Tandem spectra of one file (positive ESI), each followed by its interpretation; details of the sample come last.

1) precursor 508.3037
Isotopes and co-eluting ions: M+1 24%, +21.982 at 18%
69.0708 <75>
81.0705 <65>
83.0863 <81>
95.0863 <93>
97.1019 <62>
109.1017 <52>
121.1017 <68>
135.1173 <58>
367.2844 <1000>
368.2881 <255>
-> Ion formula C24H47NO8P+; adduct and structure open. Likely class: Glycerophospholipids. Estimated probability 1.00. Elutes at 910 s. Collision energy 30.
Annotated peaks: m/z 367.2844 C22H39O4+ loss of C2H8NO4P; m/z 135.1173 C10H15+; m/z 121.1017 C9H13+; m/z 109.1017 C8H13+; m/z 97.1019 C7H13+; m/z 95.0863 C7H11+; m/z 83.0863 C6H11+; m/z 81.0705 C6H9+; m/z 69.0708 C5H9+

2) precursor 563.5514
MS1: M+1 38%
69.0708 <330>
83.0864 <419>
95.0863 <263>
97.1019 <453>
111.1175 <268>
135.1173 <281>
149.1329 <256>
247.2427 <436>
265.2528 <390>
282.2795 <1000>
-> Ion formula C36H71N2O2+; adduct and structure open. Likely class: Fatty Acyls. Estimated probability 1.00. Elutes at 1076 s. Collision energy 30.
Annotated peaks: m/z 282.2795 C18H36NO+; m/z 265.2528 C18H33O+; m/z 247.2427 C18H31+; m/z 149.1329 C11H17+; m/z 135.1173 C10H15+; m/z 111.1175 C8H15+; m/z 97.1019 C7H13+; m/z 95.0863 C7H11+; m/z 83.0864 C6H11+; m/z 69.0708 C5H9+

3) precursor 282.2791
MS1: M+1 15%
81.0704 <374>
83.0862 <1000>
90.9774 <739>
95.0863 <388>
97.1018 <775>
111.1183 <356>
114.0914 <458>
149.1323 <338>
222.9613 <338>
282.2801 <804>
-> Ion formula C18H36NO+; adduct and structure open. Estimated probability 0.98. Elutes at 1131 s. Collision energy 30.
Annotated peaks: m/z 282.2801 C18H36NO+ (precursor); m/z 149.1323 C11H17+ loss of C7H19NO; m/z 114.0914 C6H12NO+ loss of C12H24; m/z 97.1018 C7H13+ loss of C11H23NO; m/z 95.0863 C7H11+ loss of C11H25NO; m/z 83.0862 C6H11+ loss of C12H25NO; m/z 81.0704 C6H9+

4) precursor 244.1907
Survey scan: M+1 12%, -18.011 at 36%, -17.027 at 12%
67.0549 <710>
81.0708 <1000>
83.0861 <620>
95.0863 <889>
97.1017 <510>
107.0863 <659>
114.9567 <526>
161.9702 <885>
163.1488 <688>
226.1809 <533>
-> Ion formula C13H26NO3+; adduct and structure open. Estimated probability 0.95. Elutes at 1178 s. Collision energy 30.
Annotated peaks: m/z 226.1809 C13H24NO2+ loss of H2O; m/z 163.1488 C12H19+ loss of CH7NO3; m/z 107.0863 C8H11+ loss of C5H15NO3; m/z 97.1017 C7H13+ loss of C6H13NO3; m/z 95.0863 C7H11+ loss of C6H15NO3; m/z 83.0861 C6H11+ loss of C7H15NO3; m/z 81.0708 C6H9+ loss of C7H17NO3; m/z 67.0549 C5H7+ loss of C8H19NO3

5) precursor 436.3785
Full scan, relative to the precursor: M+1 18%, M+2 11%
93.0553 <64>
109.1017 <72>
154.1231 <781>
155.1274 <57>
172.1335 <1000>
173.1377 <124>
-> C27H50NO3+; most likely C27H49NO3 as [M+H]+. No structure assigned. Estimated probability 0.78. Elutes at 1156 s. Collision energy 30.
Annotated peaks: m/z 172.1335 C9H18NO2+; m/z 154.1231 C9H16NO+; m/z 109.1017 C8H13+; m/z 93.0553 C3H9O3+

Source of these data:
Source given for the study: Reticulitermes speratus
Acquired on: Q Exactive
Run details: organism: Reticulitermes speratus; isolate: WMC_MT548; tissue: Worker midgut content
Repository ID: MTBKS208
